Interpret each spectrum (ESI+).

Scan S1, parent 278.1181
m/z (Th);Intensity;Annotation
103.055;2;
120.081;5;
154.067;3;
156.081;3;C11H10N+
166.064;4;C12H8N+
167.073;18;
168.078;4;
183.068;24;
184.076;100;
185.080;12;
Annotation: C18H15NO2, [M+H]+: c1cccnc1C(c1ccc(O)cc1)c1ccc(O)cc1 or an isomer (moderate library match). Class: Benzenoids > Benzene and substituted derivatives. tR 150 s.

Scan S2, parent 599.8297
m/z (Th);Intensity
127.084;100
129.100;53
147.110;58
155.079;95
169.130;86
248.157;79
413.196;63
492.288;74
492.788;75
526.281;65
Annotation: No confident match or formula. tR 157 s.

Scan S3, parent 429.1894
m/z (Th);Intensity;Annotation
105.071;20;
107.084;35;C8H11+
110.966;10;
119.085;66;C9H11+
133.064;100;C9H9O+
135.078;17;
147.061;13;
159.119;9;
221.120;9;
271.014;10;
Annotation: The ion is C24H29O7+. (p = 0.94). tR 249 s.

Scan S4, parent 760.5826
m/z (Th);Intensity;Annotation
121.063;6;C8H9O+
184.073;100;
185.076;12;
224.770;6;
328.194;7;
381.997;6;
453.186;9;
622.024;6;
644.014;12;
760.586;13;C42H83NO8P+ (precursor)
Annotation: Fragments are those of a phosphatidylcholine. Mass fits PC 34:1, C42H82NO8P, as [M+H]+. tR 256 s.

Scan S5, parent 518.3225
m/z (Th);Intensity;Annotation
104.106;23;C5H14NO+
124.998;14;C2H6O4P+
184.073;100;
185.076;8;
186.074;3;
258.109;5;
335.263;3;
341.228;3;
500.309;5;C26H47NO6P+
518.323;12;C26H49NO7P+ (precursor)
Annotation: Level 3: LPC 18:3 | C26H48NO7P | [M+H]+. tR 314 s.

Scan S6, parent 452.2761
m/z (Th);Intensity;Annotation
125.101;7;
135.116;10;C10H15+
155.010;16;C3H8O5P+
219.211;10;C16H27+
237.219;22;C16H29O+
280.265;16;
282.277;11;C18H36NO+
311.256;100;C19H35O3+
312.261;20;
394.247;9;
Annotation: Fragments are those of a lysophosphatidylethanolamine. Mass fits LPE 16:1, C21H42NO7P, as [M+H]+. The chain is known only by its carbons and double bonds. tR 317 s.

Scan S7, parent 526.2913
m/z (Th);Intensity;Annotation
91.054;8;C7H7+
105.068;12;C8H9+
107.086;14;
119.084;7;C9H11+
131.085;15;C10H11+
133.100;10;C10H13+
145.103;8;
159.114;8;
385.272;100;C25H37O3+
386.274;25;
Annotation: LPE 22:6, C27H44NO7P, [M+H]+; lysophosphatidylethanolamine by its class-specific fragments. tR 335 s.

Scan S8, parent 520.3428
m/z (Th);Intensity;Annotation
104.107;23;C5H14NO+
105.110;1;
124.999;8;C2H6O4P+
166.063;2;
184.074;100;
185.076;7;
258.109;3;
337.272;3;
502.328;4;
520.340;12;C26H51NO7P+ (precursor)
Annotation: The ion is C26H51NO7P+. Class: Glycerophospholipids. (p = 1.00). tR 341 s.

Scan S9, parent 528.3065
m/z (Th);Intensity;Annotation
95.084;8;C7H11+
107.084;10;C8H11+
109.098;8;
119.083;8;
133.101;9;C10H13+
161.131;10;C12H17+
176.992;8;
356.292;8;C24H38NO+
387.288;100;C25H39O3+
388.293;30;
Annotation: Level 3: LPE 22:5 | C27H46NO7P | [M+H]+. Double-bond position and branching are not determined. tR 347 s.

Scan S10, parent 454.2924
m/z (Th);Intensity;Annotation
98.983;2;
155.010;5;C3H8O5P+
173.021;2;
216.061;2;
239.236;2;
282.278;15;C18H36NO+
283.282;4;
313.273;100;C19H37O3+
314.276;19;
315.278;2;
Annotation: lysophosphatidylethanolamine; LPE 16:0; C21H44NO7P; [M+H]+. tR 350 s.

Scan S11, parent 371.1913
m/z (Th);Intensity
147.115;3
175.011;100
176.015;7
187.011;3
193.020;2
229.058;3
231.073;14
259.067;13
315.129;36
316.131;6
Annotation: No confident match or formula. tR 352 s.

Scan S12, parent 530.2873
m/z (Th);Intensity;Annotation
103.038;57;C4H7O3+
105.069;31;C8H9+
119.085;32;C9H11+
131.085;25;C10H11+
133.099;47;C10H13+
157.049;87;C7H9O4+
203.178;42;C15H23+
330.279;33;C22H36NO+
389.267;100;C24H37O4+
390.271;31;
Annotation: C26H45NO8P+; most likely C26H44NO8P as [M+H]+. No structure assigned. Class: Glycerophospholipids. (p = 0.96). tR 361 s.
Candidates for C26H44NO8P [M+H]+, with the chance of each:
  0.07 CCCCCC=CCC=CCC=CCC=CCCCC(=O)OCC(COP(=O)(O)OCCN)OC=O (in silico)
  0.06 CCCCCC=CCC=CCC=CCC=CCCCC(=O)OC(COC=O)COP(=O)(O)OCCN (in silico)
  0.87 not listed

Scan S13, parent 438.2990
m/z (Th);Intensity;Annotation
98.983;2;H4O4P+
155.010;5;C3H8O5P+
266.284;100;C18H36N+
267.287;17;
268.289;2;
284.294;21;C18H38NO+
285.297;5;
364.260;5;C18H39NO4P+
420.286;5;C21H43NO5P+
438.297;7;C21H45NO6P+ (precursor)
Annotation: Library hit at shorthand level: LPE O-16:1 | C21H44NO6P | [M+H]+. Double-bond position and branching are not determined. Belongs to ether lysophosphatidylethanolamine. tR 367 s.

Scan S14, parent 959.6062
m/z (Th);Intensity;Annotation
308.294;8;C20H38NO+
339.289;78;
340.292;24;
419.254;9;
438.296;7;
462.296;23;
463.299;6;
480.307;100;
481.310;23;
522.354;17;
Annotation: The ion is C46H93N2O14P2+. Class: Glycerophospholipids. (p = 0.97). tR 368 s.

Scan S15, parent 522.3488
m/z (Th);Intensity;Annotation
104.105;16;
124.997;6;
166.061;3;
184.071;100;
185.073;5;
258.107;2;
339.285;4;C21H39O3+
504.337;4;
505.340;1;
522.348;16;C26H53NO7P+ (precursor)
Annotation: The ion is C26H53NO7P+. Class: Glycerophospholipids. (p = 1.00). tR 369 s.

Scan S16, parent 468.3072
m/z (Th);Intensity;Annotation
98.983;16;H4O4P+
155.012;13;
173.019;7;C3H10O6P+
216.062;5;C5H15NO6P+
253.251;9;C17H33O+
296.293;30;C19H38NO+
297.297;11;
327.288;100;C20H39O3+
328.292;25;
329.294;5;
Annotation: Level 3: LPE 17:0 | C22H46NO7P | [M+H]+. tR 378 s.

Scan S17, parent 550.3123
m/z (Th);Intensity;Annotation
104.104;8;
109.101;8;C8H13+
121.100;8;C9H13+
135.113;7;
184.072;86;
185.079;6;C9H13O4+
352.282;8;C21H38NO3+
365.304;14;C23H41O3+
367.283;100;C22H39O4+
368.287;26;
Annotation: C26H49NO9P+; most likely C26H48NO9P as [M+H]+. No structure assigned. Class: Glycerophospholipids. (p = 0.93). tR 379 s.

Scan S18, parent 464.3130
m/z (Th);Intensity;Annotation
95.083;2;
155.009;8;C3H8O5P+
292.299;100;C20H38N+
293.302;24;
294.305;3;
310.309;28;C20H40NO+
311.313;7;
390.276;10;C20H41NO4P+
446.300;8;C23H45NO5P+
464.312;10;C23H47NO6P+ (precursor)
Annotation: [M+H]+ of LPE O-18:2, C23H46NO6P; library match, given at the level the spectrum supports. (ether lysophosphatidylethanolamine). tR 383 s.

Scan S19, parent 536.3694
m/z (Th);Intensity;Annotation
104.106;13;C5H14NO+
105.107;2;
124.998;6;C2H6O4P+
166.061;3;
184.072;100;
185.076;9;
213.999;3;
353.303;5;C22H41O3+
518.357;4;
536.368;14;C27H55NO7P+ (precursor)
Annotation: [M+H]+ of LPC 19:1, C27H54NO7P (rule-based lipid annotation). tR 397 s.

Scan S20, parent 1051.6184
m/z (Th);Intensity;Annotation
155.010;9;C3H8O5P+
184.072;9;
260.053;9;
341.304;100;
342.308;24;
421.270;40;
422.271;10;
508.302;15;
526.312;39;
527.313;14;
Annotation: The ion is C48H97N2O18P2+. Class: Glycerophospholipids. (p = 0.95). tR 398 s.

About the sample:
Sample origin: Homo sapiens
Instrument: maXis
Study design: Human gastrointestinal mucosal biopsies and stool were profiled by untargeted LC-MS metabolomics. Aqueous and organic extraction fractions were measured separately.
Run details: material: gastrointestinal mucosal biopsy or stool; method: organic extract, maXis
Data set: Human dataset
Accession: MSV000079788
